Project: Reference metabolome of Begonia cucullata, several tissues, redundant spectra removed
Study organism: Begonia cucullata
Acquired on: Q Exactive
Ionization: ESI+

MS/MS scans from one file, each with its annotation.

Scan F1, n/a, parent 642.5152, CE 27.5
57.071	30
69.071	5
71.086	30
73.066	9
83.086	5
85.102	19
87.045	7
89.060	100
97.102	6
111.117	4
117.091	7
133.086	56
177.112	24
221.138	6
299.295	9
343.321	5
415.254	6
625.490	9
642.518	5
Likely formula C33H68O10 ([M+NH4]+, ion C33H72NO10+). Confidence 0.96.
Ranked candidates for C33H68O10 [M+NH4]+: CCCCCCCCCCCCCCCOCCOCCOCCOCCOCCOCCOCCOCCOCCO 30%; none of these 70%
Peak assignments: m/z 57.071 C4H9+; m/z 69.071 C5H9+; m/z 71.086 C5H11+; m/z 73.066 C4H9O+; m/z 83.086 C6H11+; m/z 85.102 C6H13+; m/z 87.045 C4H7O2+; m/z 89.060 C4H9O2+; m/z 97.102 C7H13+; m/z 111.117 C8H15+; m/z 117.091 C6H13O2+; m/z 133.086 C6H13O3+; m/z 177.112 C8H17O4+; m/z 221.138 C10H21O5+; m/z 299.295 C19H39O2+; m/z 343.321 C21H43O3+; m/z 415.254 C18H39O10+; m/z 625.490 C33H69O10+; m/z 642.518 C33H72NO10+ (precursor)

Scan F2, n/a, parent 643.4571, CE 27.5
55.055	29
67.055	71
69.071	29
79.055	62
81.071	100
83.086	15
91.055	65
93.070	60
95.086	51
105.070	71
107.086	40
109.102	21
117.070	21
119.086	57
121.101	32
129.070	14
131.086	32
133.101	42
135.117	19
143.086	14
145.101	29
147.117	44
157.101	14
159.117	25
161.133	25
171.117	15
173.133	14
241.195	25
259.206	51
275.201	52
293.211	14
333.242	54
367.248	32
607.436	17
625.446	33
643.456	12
The ion is C39H63O7+. Confidence 0.97.
Peak assignments: m/z 55.055 C4H7+; m/z 67.055 C5H7+; m/z 69.071 C5H9+; m/z 79.055 C6H7+; m/z 81.071 C6H9+; m/z 83.086 C6H11+; m/z 91.055 C7H7+; m/z 93.070 C7H9+; m/z 95.086 C7H11+; m/z 105.070 C8H9+; m/z 107.086 C8H11+; m/z 109.102 C8H13+; m/z 117.070 C9H9+; m/z 119.086 C9H11+; m/z 121.101 C9H13+; m/z 129.070 C10H9+; m/z 131.086 C10H11+; m/z 133.101 C10H13+; m/z 135.117 C10H15+; m/z 143.086 C11H11+; m/z 145.101 C11H13+; m/z 147.117 C11H15+; m/z 157.101 C12H13+; m/z 159.117 C12H15+; m/z 161.133 C12H17+; m/z 171.117 C13H15+; m/z 173.133 C13H17+; m/z 241.195 C18H25+; m/z 259.206 C18H27O+; m/z 275.201 C18H27O2+; m/z 293.211 C18H29O3+; m/z 333.242 C21H33O3+; m/z 367.248 C21H35O5+; m/z 607.436 C39H59O5+; m/z 625.446 C39H61O6+; m/z 643.456 C39H63O7+ (precursor)

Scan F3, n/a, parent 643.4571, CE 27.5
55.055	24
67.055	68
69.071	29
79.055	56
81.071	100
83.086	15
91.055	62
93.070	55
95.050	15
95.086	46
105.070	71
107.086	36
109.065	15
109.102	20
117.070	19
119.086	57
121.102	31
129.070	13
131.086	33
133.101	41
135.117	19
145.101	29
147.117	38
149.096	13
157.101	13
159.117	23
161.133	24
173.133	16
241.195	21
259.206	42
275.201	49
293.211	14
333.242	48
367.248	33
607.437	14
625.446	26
The ion is C39H63O7+. Confidence 0.97.
Peak assignments: m/z 55.055 C4H7+; m/z 67.055 C5H7+; m/z 69.071 C5H9+; m/z 79.055 C6H7+; m/z 81.071 C6H9+; m/z 83.086 C6H11+; m/z 91.055 C7H7+; m/z 93.070 C7H9+; m/z 95.050 C6H7O+; m/z 95.086 C7H11+; m/z 105.070 C8H9+; m/z 107.086 C8H11+; m/z 109.065 C7H9O+; m/z 109.102 C8H13+; m/z 117.070 C9H9+; m/z 119.086 C9H11+; m/z 121.102 C9H13+; m/z 129.070 C10H9+; m/z 131.086 C10H11+; m/z 133.101 C10H13+; m/z 135.117 C10H15+; m/z 145.101 C11H13+; m/z 147.117 C11H15+; m/z 149.096 C10H13O+; m/z 157.101 C12H13+; m/z 159.117 C12H15+; m/z 161.133 C12H17+; m/z 173.133 C13H17+; m/z 241.195 C18H25+; m/z 259.206 C18H27O+; m/z 275.201 C18H27O2+; m/z 293.211 C18H29O3+; m/z 333.242 C21H33O3+; m/z 367.248 C21H35O5+; m/z 607.437 C39H59O5+; m/z 625.446 C39H61O6+

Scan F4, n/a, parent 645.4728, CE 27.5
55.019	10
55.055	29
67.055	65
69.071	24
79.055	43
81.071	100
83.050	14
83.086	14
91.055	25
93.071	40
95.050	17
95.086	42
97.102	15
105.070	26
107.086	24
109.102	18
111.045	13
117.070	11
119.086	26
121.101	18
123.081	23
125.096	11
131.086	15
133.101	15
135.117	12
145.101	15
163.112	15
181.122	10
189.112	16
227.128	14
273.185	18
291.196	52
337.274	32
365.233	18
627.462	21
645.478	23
The ion is C39H65O7+. Confidence 0.96.
Ranked candidates for C39H64O7 [M+H]+: DG(9D3/9D3/0:0), CCCc1oc(CCCCCCCCC(=O)OCC(CO)OC(=O)CCCCCCCCc2oc(CCC)c(C)c2C)c(C)c1C 13%; none of these 87%
Peak assignments: m/z 55.019 C3H3O+; m/z 55.055 C4H7+; m/z 67.055 C5H7+; m/z 69.071 C5H9+; m/z 79.055 C6H7+; m/z 81.071 C6H9+; m/z 83.050 C5H7O+; m/z 83.086 C6H11+; m/z 91.055 C7H7+; m/z 93.071 C7H9+; m/z 95.050 C6H7O+; m/z 95.086 C7H11+; m/z 97.102 C7H13+; m/z 105.070 C8H9+; m/z 107.086 C8H11+; m/z 109.102 C8H13+; m/z 111.045 C6H7O2+; m/z 117.070 C9H9+; m/z 119.086 C9H11+; m/z 121.101 C9H13+; m/z 123.081 C8H11O+; m/z 125.096 C8H13O+; m/z 131.086 C10H11+; m/z 133.101 C10H13+; m/z 135.117 C10H15+; m/z 145.101 C11H13+; m/z 163.112 C11H15O+; m/z 181.122 C11H17O2+; m/z 189.112 C9H17O4+; m/z 227.128 C12H19O4+; m/z 273.185 C18H25O2+; m/z 291.196 C18H27O3+; m/z 337.274 C21H37O3+; m/z 365.233 C21H33O5+; m/z 627.462 C39H63O6+; m/z 645.478 C39H65O7+ (precursor)

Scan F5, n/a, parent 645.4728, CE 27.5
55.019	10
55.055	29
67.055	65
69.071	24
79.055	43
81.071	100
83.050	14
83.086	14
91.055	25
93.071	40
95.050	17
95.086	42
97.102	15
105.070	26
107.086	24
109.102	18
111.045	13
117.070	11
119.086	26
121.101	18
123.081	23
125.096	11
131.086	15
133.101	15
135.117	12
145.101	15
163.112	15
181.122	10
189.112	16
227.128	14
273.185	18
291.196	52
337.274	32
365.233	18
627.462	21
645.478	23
The ion is C39H65O7+. Confidence 0.96.
Ranked candidates for C39H64O7 [M+H]+: DG(9D3/9D3/0:0), CCCc1oc(CCCCCCCCC(=O)OCC(CO)OC(=O)CCCCCCCCc2oc(CCC)c(C)c2C)c(C)c1C 13%; none of these 87%
Peak assignments: m/z 55.019 C3H3O+; m/z 55.055 C4H7+; m/z 67.055 C5H7+; m/z 69.071 C5H9+; m/z 79.055 C6H7+; m/z 81.071 C6H9+; m/z 83.050 C5H7O+; m/z 83.086 C6H11+; m/z 91.055 C7H7+; m/z 93.071 C7H9+; m/z 95.050 C6H7O+; m/z 95.086 C7H11+; m/z 97.102 C7H13+; m/z 105.070 C8H9+; m/z 107.086 C8H11+; m/z 109.102 C8H13+; m/z 111.045 C6H7O2+; m/z 117.070 C9H9+; m/z 119.086 C9H11+; m/z 121.101 C9H13+; m/z 123.081 C8H11O+; m/z 125.096 C8H13O+; m/z 131.086 C10H11+; m/z 133.101 C10H13+; m/z 135.117 C10H15+; m/z 145.101 C11H13+; m/z 163.112 C11H15O+; m/z 181.122 C11H17O2+; m/z 189.112 C9H17O4+; m/z 227.128 C12H19O4+; m/z 273.185 C18H25O2+; m/z 291.196 C18H27O3+; m/z 337.274 C21H37O3+; m/z 365.233 C21H33O5+; m/z 627.462 C39H63O6+; m/z 645.478 C39H65O7+ (precursor)

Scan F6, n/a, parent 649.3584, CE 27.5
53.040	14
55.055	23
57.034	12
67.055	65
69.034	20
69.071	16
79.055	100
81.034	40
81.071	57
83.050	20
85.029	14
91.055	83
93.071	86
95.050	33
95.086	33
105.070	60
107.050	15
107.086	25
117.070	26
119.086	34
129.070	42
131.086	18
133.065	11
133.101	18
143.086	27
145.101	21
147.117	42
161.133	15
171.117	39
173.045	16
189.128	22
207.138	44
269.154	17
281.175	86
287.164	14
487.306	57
The ion is C35H53O11+. Confidence 0.94.
Peak assignments: m/z 53.040 C4H5+; m/z 55.055 C4H7+; m/z 57.034 C3H5O+; m/z 67.055 C5H7+; m/z 69.034 C4H5O+; m/z 69.071 C5H9+; m/z 79.055 C6H7+; m/z 81.034 C5H5O+; m/z 81.071 C6H9+; m/z 83.050 C5H7O+; m/z 85.029 C4H5O2+; m/z 91.055 C7H7+; m/z 93.071 C7H9+; m/z 95.050 C6H7O+; m/z 95.086 C7H11+; m/z 105.070 C8H9+; m/z 107.050 C7H7O+; m/z 107.086 C8H11+; m/z 117.070 C9H9+; m/z 119.086 C9H11+; m/z 129.070 C10H9+; m/z 131.086 C10H11+; m/z 133.065 C9H9O+; m/z 133.101 C10H13+; m/z 143.086 C11H11+; m/z 145.101 C11H13+; m/z 147.117 C11H15+; m/z 161.133 C12H17+; m/z 171.117 C13H15+; m/z 173.045 C7H9O5+; m/z 189.128 C13H17O+; m/z 207.138 C13H19O2+; m/z 269.154 C18H21O2+; m/z 281.175 C16H25O4+; m/z 287.164 C18H23O3+; m/z 487.306 C29H43O6+

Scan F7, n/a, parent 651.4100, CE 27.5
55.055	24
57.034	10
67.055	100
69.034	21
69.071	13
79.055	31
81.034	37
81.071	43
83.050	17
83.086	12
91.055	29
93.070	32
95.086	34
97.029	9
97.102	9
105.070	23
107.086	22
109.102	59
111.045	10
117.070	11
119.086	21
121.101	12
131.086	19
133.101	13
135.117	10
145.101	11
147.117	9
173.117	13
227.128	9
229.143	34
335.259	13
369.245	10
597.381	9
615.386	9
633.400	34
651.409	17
The ion is C36H59O10+. Confidence 0.99.
Peak assignments: m/z 55.055 C4H7+; m/z 57.034 C3H5O+; m/z 67.055 C5H7+; m/z 69.034 C4H5O+; m/z 69.071 C5H9+; m/z 79.055 C6H7+; m/z 81.034 C5H5O+; m/z 81.071 C6H9+; m/z 83.050 C5H7O+; m/z 83.086 C6H11+; m/z 91.055 C7H7+; m/z 93.070 C7H9+; m/z 95.086 C7H11+; m/z 97.029 C5H5O2+; m/z 97.102 C7H13+; m/z 105.070 C8H9+; m/z 107.086 C8H11+; m/z 109.102 C8H13+; m/z 111.045 C6H7O2+; m/z 117.070 C9H9+; m/z 119.086 C9H11+; m/z 121.101 C9H13+; m/z 131.086 C10H11+; m/z 133.101 C10H13+; m/z 135.117 C10H15+; m/z 145.101 C11H13+; m/z 147.117 C11H15+; m/z 173.117 C9H17O3+; m/z 227.128 C12H19O4+; m/z 229.143 C12H21O4+; m/z 335.259 C21H35O3+; m/z 597.381 C36H53O7+; m/z 633.400 C36H57O9+; m/z 651.409 C36H59O10+ (precursor)

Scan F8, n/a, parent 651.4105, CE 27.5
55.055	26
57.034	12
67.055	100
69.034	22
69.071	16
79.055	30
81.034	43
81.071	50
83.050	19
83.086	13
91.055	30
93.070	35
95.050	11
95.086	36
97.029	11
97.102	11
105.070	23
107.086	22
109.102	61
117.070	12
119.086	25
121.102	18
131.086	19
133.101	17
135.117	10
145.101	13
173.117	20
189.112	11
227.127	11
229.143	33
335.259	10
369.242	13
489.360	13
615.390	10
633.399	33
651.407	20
The ion is C36H59O10+. Confidence 0.99.
Peak assignments: m/z 55.055 C4H7+; m/z 57.034 C3H5O+; m/z 67.055 C5H7+; m/z 69.034 C4H5O+; m/z 69.071 C5H9+; m/z 79.055 C6H7+; m/z 81.034 C5H5O+; m/z 81.071 C6H9+; m/z 83.050 C5H7O+; m/z 83.086 C6H11+; m/z 91.055 C7H7+; m/z 93.070 C7H9+; m/z 95.050 C6H7O+; m/z 95.086 C7H11+; m/z 97.029 C5H5O2+; m/z 97.102 C7H13+; m/z 105.070 C8H9+; m/z 107.086 C8H11+; m/z 109.102 C8H13+; m/z 117.070 C9H9+; m/z 119.086 C9H11+; m/z 121.102 C9H13+; m/z 131.086 C10H11+; m/z 133.101 C10H13+; m/z 135.117 C10H15+; m/z 145.101 C11H13+; m/z 173.117 C9H17O3+; m/z 189.112 C9H17O4+; m/z 229.143 C12H21O4+; m/z 335.259 C21H35O3+; m/z 489.360 C30H49O5+; m/z 615.390 C36H55O8+; m/z 633.399 C36H57O9+; m/z 651.407 C36H59O10+ (precursor)

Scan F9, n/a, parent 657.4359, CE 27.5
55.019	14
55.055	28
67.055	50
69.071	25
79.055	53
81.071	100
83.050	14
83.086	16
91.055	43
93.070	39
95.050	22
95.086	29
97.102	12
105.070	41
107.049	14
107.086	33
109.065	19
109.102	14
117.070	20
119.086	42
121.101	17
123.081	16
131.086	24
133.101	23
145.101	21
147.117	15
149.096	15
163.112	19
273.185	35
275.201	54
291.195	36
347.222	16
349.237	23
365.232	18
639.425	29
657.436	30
The ion is C39H61O8+. Confidence 0.93.
Peak assignments: m/z 55.019 C3H3O+; m/z 55.055 C4H7+; m/z 67.055 C5H7+; m/z 69.071 C5H9+; m/z 79.055 C6H7+; m/z 81.071 C6H9+; m/z 83.050 C5H7O+; m/z 83.086 C6H11+; m/z 91.055 C7H7+; m/z 93.070 C7H9+; m/z 95.050 C6H7O+; m/z 95.086 C7H11+; m/z 97.102 C7H13+; m/z 105.070 C8H9+; m/z 107.049 C7H7O+; m/z 107.086 C8H11+; m/z 109.065 C7H9O+; m/z 109.102 C8H13+; m/z 117.070 C9H9+; m/z 119.086 C9H11+; m/z 121.101 C9H13+; m/z 123.081 C8H11O+; m/z 131.086 C10H11+; m/z 133.101 C10H13+; m/z 145.101 C11H13+; m/z 147.117 C11H15+; m/z 149.096 C10H13O+; m/z 163.112 C11H15O+; m/z 273.185 C18H25O2+; m/z 275.201 C18H27O2+; m/z 291.195 C18H27O3+; m/z 347.222 C21H31O4+; m/z 349.237 C21H33O4+; m/z 365.232 C21H33O5+; m/z 639.425 C39H59O7+; m/z 657.436 C39H61O8+ (precursor)

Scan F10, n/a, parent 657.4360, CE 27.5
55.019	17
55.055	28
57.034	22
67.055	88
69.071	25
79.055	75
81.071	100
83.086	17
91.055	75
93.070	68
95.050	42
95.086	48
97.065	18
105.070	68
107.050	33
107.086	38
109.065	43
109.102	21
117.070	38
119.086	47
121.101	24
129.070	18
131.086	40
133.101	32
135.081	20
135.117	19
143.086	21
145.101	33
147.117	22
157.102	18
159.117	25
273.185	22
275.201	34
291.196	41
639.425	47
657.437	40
The ion is C39H61O8+. Confidence 0.93.
Peak assignments: m/z 55.019 C3H3O+; m/z 55.055 C4H7+; m/z 57.034 C3H5O+; m/z 67.055 C5H7+; m/z 69.071 C5H9+; m/z 79.055 C6H7+; m/z 81.071 C6H9+; m/z 83.086 C6H11+; m/z 91.055 C7H7+; m/z 93.070 C7H9+; m/z 95.050 C6H7O+; m/z 95.086 C7H11+; m/z 97.065 C6H9O+; m/z 105.070 C8H9+; m/z 107.050 C7H7O+; m/z 107.086 C8H11+; m/z 109.065 C7H9O+; m/z 109.102 C8H13+; m/z 117.070 C9H9+; m/z 119.086 C9H11+; m/z 121.101 C9H13+; m/z 129.070 C10H9+; m/z 131.086 C10H11+; m/z 133.101 C10H13+; m/z 135.081 C9H11O+; m/z 135.117 C10H15+; m/z 143.086 C11H11+; m/z 145.101 C11H13+; m/z 147.117 C11H15+; m/z 157.102 C12H13+; m/z 159.117 C12H15+; m/z 273.185 C18H25O2+; m/z 275.201 C18H27O2+; m/z 291.196 C18H27O3+; m/z 657.437 C39H61O8+ (precursor)

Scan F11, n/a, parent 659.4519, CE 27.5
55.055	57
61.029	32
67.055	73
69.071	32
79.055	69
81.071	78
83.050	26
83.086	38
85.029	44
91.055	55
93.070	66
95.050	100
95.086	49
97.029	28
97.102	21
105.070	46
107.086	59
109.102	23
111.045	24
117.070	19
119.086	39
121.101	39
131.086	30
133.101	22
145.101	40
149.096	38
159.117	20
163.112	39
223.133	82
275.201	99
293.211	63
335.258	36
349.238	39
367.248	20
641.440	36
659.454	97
Ion formula probably C39H63O8+. Confidence 0.59.
Peak assignments: m/z 55.055 C4H7+; m/z 61.029 C2H5O2+; m/z 67.055 C5H7+; m/z 69.071 C5H9+; m/z 79.055 C6H7+; m/z 81.071 C6H9+; m/z 83.050 C5H7O+; m/z 83.086 C6H11+; m/z 85.029 C4H5O2+; m/z 91.055 C7H7+; m/z 93.070 C7H9+; m/z 95.050 C6H7O+; m/z 95.086 C7H11+; m/z 97.029 C5H5O2+; m/z 97.102 C7H13+; m/z 105.070 C8H9+; m/z 107.086 C8H11+; m/z 109.102 C8H13+; m/z 111.045 C6H7O2+; m/z 117.070 C9H9+; m/z 119.086 C9H11+; m/z 121.101 C9H13+; m/z 131.086 C10H11+; m/z 133.101 C10H13+; m/z 145.101 C11H13+; m/z 149.096 C10H13O+; m/z 159.117 C12H15+; m/z 163.112 C11H15O+; m/z 223.133 C13H19O3+; m/z 275.201 C18H27O2+; m/z 293.211 C18H29O3+; m/z 335.258 C21H35O3+; m/z 349.238 C21H33O4+; m/z 367.248 C21H35O5+; m/z 659.454 C39H63O8+ (precursor)

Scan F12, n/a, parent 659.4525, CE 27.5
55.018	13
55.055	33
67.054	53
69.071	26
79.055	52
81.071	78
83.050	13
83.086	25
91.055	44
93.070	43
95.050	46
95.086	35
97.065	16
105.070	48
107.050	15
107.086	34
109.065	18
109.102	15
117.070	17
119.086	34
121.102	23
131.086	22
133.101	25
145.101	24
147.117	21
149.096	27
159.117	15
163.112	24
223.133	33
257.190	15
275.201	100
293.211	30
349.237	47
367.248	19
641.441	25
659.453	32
Ion formula probably C39H63O8+. Confidence 0.59.
Peak assignments: m/z 55.018 C3H3O+; m/z 55.055 C4H7+; m/z 67.054 C5H7+; m/z 69.071 C5H9+; m/z 79.055 C6H7+; m/z 81.071 C6H9+; m/z 83.050 C5H7O+; m/z 83.086 C6H11+; m/z 91.055 C7H7+; m/z 93.070 C7H9+; m/z 95.050 C6H7O+; m/z 95.086 C7H11+; m/z 97.065 C6H9O+; m/z 105.070 C8H9+; m/z 107.050 C7H7O+; m/z 107.086 C8H11+; m/z 109.065 C7H9O+; m/z 109.102 C8H13+; m/z 117.070 C9H9+; m/z 119.086 C9H11+; m/z 121.102 C9H13+; m/z 131.086 C10H11+; m/z 133.101 C10H13+; m/z 145.101 C11H13+; m/z 147.117 C11H15+; m/z 149.096 C10H13O+; m/z 159.117 C12H15+; m/z 163.112 C11H15O+; m/z 223.133 C13H19O3+; m/z 257.190 C18H25O+; m/z 275.201 C18H27O2+; m/z 293.211 C18H29O3+; m/z 349.237 C21H33O4+; m/z 367.248 C21H35O5+; m/z 641.441 C39H61O7+; m/z 659.453 C39H63O8+ (precursor)

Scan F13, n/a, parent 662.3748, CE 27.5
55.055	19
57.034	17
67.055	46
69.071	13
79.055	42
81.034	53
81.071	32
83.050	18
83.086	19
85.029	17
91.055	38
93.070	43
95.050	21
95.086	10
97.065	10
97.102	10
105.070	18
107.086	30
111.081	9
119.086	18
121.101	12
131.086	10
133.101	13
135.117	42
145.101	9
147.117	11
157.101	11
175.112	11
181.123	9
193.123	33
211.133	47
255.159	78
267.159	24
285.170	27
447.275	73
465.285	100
Likely formula C32H52O13 ([M+NH4]+, ion C32H56NO13+). Confidence 0.93.
Peak assignments: m/z 55.055 C4H7+; m/z 57.034 C3H5O+; m/z 67.055 C5H7+; m/z 69.071 C5H9+; m/z 79.055 C6H7+; m/z 81.034 C5H5O+; m/z 81.071 C6H9+; m/z 83.050 C5H7O+; m/z 83.086 C6H11+; m/z 85.029 C4H5O2+; m/z 91.055 C7H7+; m/z 93.070 C7H9+; m/z 95.050 C6H7O+; m/z 95.086 C7H11+; m/z 97.065 C6H9O+; m/z 97.102 C7H13+; m/z 105.070 C8H9+; m/z 107.086 C8H11+; m/z 111.081 C7H11O+; m/z 119.086 C9H11+; m/z 121.101 C9H13+; m/z 131.086 C10H11+; m/z 133.101 C10H13+; m/z 135.117 C10H15+; m/z 145.101 C11H13+; m/z 147.117 C11H15+; m/z 157.101 C12H13+; m/z 175.112 C12H15O+; m/z 181.123 C11H17O2+; m/z 193.123 C12H17O2+; m/z 211.133 C12H19O3+; m/z 255.159 C14H23O4+; m/z 267.159 C15H23O4+; m/z 285.170 C15H25O5+; m/z 465.285 C26H41O7+

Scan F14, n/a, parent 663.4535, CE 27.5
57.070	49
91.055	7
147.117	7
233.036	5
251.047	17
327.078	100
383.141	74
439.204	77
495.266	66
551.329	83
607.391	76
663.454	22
C42H63O4P, [M+H]+: Tris(2,4-di-tert-butylphenyl)phosphate or an isomer (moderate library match). CC(C)(C)c1ccc(OP(=O)(Oc2ccc(C(C)(C)C)cc2C(C)(C)C)Oc2ccc(C(C)(C)C)cc2C(C)(C)C)c(C(C)(C)C)c1. (Organic acids and derivatives > Organic phosphoric acids and derivatives).
Peak assignments: m/z 327.078 C18H16O4P+; m/z 383.141 C22H24O4P+; m/z 439.204 C26H32O4P+; m/z 495.266 C30H40O4P+; m/z 551.329 C34H48O4P+; m/z 607.391 C38H56O4P+; m/z 663.454 C42H64O4P+ (precursor)

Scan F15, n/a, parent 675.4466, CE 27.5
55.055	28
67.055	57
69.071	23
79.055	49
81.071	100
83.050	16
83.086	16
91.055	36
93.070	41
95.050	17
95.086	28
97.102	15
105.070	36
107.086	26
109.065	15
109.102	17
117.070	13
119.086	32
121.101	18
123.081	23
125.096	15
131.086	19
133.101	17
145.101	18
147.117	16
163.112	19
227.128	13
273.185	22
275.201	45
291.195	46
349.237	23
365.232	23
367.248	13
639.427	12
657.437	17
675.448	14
The ion is C39H63O9+. Confidence 0.93.
Peak assignments: m/z 55.055 C4H7+; m/z 67.055 C5H7+; m/z 69.071 C5H9+; m/z 79.055 C6H7+; m/z 81.071 C6H9+; m/z 83.050 C5H7O+; m/z 83.086 C6H11+; m/z 91.055 C7H7+; m/z 93.070 C7H9+; m/z 95.050 C6H7O+; m/z 95.086 C7H11+; m/z 97.102 C7H13+; m/z 105.070 C8H9+; m/z 107.086 C8H11+; m/z 109.065 C7H9O+; m/z 109.102 C8H13+; m/z 117.070 C9H9+; m/z 119.086 C9H11+; m/z 121.101 C9H13+; m/z 123.081 C8H11O+; m/z 125.096 C8H13O+; m/z 131.086 C10H11+; m/z 133.101 C10H13+; m/z 145.101 C11H13+; m/z 147.117 C11H15+; m/z 163.112 C11H15O+; m/z 227.128 C12H19O4+; m/z 273.185 C18H25O2+; m/z 275.201 C18H27O2+; m/z 291.195 C18H27O3+; m/z 349.237 C21H33O4+; m/z 365.232 C21H33O5+; m/z 367.248 C21H35O5+; m/z 639.427 C39H59O7+; m/z 657.437 C39H61O8+; m/z 675.448 C39H63O9+ (precursor)

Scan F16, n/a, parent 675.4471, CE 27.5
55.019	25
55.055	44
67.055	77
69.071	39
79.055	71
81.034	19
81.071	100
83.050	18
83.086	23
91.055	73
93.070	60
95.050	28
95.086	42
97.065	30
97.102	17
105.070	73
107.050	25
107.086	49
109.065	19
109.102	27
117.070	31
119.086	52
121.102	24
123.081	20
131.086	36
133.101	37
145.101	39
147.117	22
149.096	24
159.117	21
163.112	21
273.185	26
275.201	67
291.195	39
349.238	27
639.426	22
The ion is C39H63O9+. Confidence 0.93.
Peak assignments: m/z 55.019 C3H3O+; m/z 55.055 C4H7+; m/z 67.055 C5H7+; m/z 69.071 C5H9+; m/z 79.055 C6H7+; m/z 81.034 C5H5O+; m/z 81.071 C6H9+; m/z 83.050 C5H7O+; m/z 83.086 C6H11+; m/z 91.055 C7H7+; m/z 93.070 C7H9+; m/z 95.050 C6H7O+; m/z 95.086 C7H11+; m/z 97.065 C6H9O+; m/z 97.102 C7H13+; m/z 105.070 C8H9+; m/z 107.050 C7H7O+; m/z 107.086 C8H11+; m/z 109.065 C7H9O+; m/z 109.102 C8H13+; m/z 117.070 C9H9+; m/z 119.086 C9H11+; m/z 121.102 C9H13+; m/z 123.081 C8H11O+; m/z 131.086 C10H11+; m/z 133.101 C10H13+; m/z 145.101 C11H13+; m/z 147.117 C11H15+; m/z 149.096 C10H13O+; m/z 159.117 C12H15+; m/z 163.112 C11H15O+; m/z 273.185 C18H25O2+; m/z 275.201 C18H27O2+; m/z 291.195 C18H27O3+; m/z 349.238 C21H33O4+; m/z 639.426 C39H59O7+

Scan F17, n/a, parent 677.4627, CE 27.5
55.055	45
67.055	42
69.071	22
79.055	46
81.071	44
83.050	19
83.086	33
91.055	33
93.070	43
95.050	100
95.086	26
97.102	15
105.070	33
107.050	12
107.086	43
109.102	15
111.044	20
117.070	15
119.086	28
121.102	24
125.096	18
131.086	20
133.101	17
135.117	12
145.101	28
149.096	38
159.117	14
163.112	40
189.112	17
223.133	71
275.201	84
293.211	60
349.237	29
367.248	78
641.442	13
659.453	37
Ion formula probably C39H65O9+. Confidence 0.79.
Peak assignments: m/z 55.055 C4H7+; m/z 67.055 C5H7+; m/z 69.071 C5H9+; m/z 79.055 C6H7+; m/z 81.071 C6H9+; m/z 83.050 C5H7O+; m/z 83.086 C6H11+; m/z 91.055 C7H7+; m/z 93.070 C7H9+; m/z 95.050 C6H7O+; m/z 95.086 C7H11+; m/z 97.102 C7H13+; m/z 105.070 C8H9+; m/z 107.050 C7H7O+; m/z 107.086 C8H11+; m/z 109.102 C8H13+; m/z 111.044 C6H7O2+; m/z 117.070 C9H9+; m/z 119.086 C9H11+; m/z 121.102 C9H13+; m/z 125.096 C8H13O+; m/z 131.086 C10H11+; m/z 133.101 C10H13+; m/z 135.117 C10H15+; m/z 145.101 C11H13+; m/z 149.096 C10H13O+; m/z 159.117 C12H15+; m/z 163.112 C11H15O+; m/z 189.112 C9H17O4+; m/z 223.133 C13H19O3+; m/z 275.201 C18H27O2+; m/z 293.211 C18H29O3+; m/z 349.237 C21H33O4+; m/z 367.248 C21H35O5+; m/z 641.442 C39H61O7+; m/z 659.453 C39H63O8+

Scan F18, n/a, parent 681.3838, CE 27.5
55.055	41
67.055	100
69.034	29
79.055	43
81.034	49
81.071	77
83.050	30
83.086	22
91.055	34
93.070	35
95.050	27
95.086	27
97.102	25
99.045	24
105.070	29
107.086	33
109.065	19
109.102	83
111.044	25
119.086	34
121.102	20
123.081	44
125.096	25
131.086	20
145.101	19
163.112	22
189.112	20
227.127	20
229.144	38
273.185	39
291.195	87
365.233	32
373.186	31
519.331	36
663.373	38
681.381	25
The ion is C36H57O12+. Confidence 0.93.
Peak assignments: m/z 55.055 C4H7+; m/z 67.055 C5H7+; m/z 69.034 C4H5O+; m/z 79.055 C6H7+; m/z 81.034 C5H5O+; m/z 81.071 C6H9+; m/z 83.050 C5H7O+; m/z 83.086 C6H11+; m/z 91.055 C7H7+; m/z 93.070 C7H9+; m/z 95.050 C6H7O+; m/z 95.086 C7H11+; m/z 97.102 C7H13+; m/z 99.045 C5H7O2+; m/z 105.070 C8H9+; m/z 107.086 C8H11+; m/z 109.065 C7H9O+; m/z 109.102 C8H13+; m/z 111.044 C6H7O2+; m/z 119.086 C9H11+; m/z 121.102 C9H13+; m/z 123.081 C8H11O+; m/z 125.096 C8H13O+; m/z 131.086 C10H11+; m/z 145.101 C11H13+; m/z 163.112 C11H15O+; m/z 189.112 C9H17O4+; m/z 227.127 C12H19O4+; m/z 229.144 C12H21O4+; m/z 273.185 C18H25O2+; m/z 291.195 C18H27O3+; m/z 365.233 C21H33O5+; m/z 373.186 C18H29O8+; m/z 519.331 C30H47O7+; m/z 681.381 C36H57O12+ (precursor)
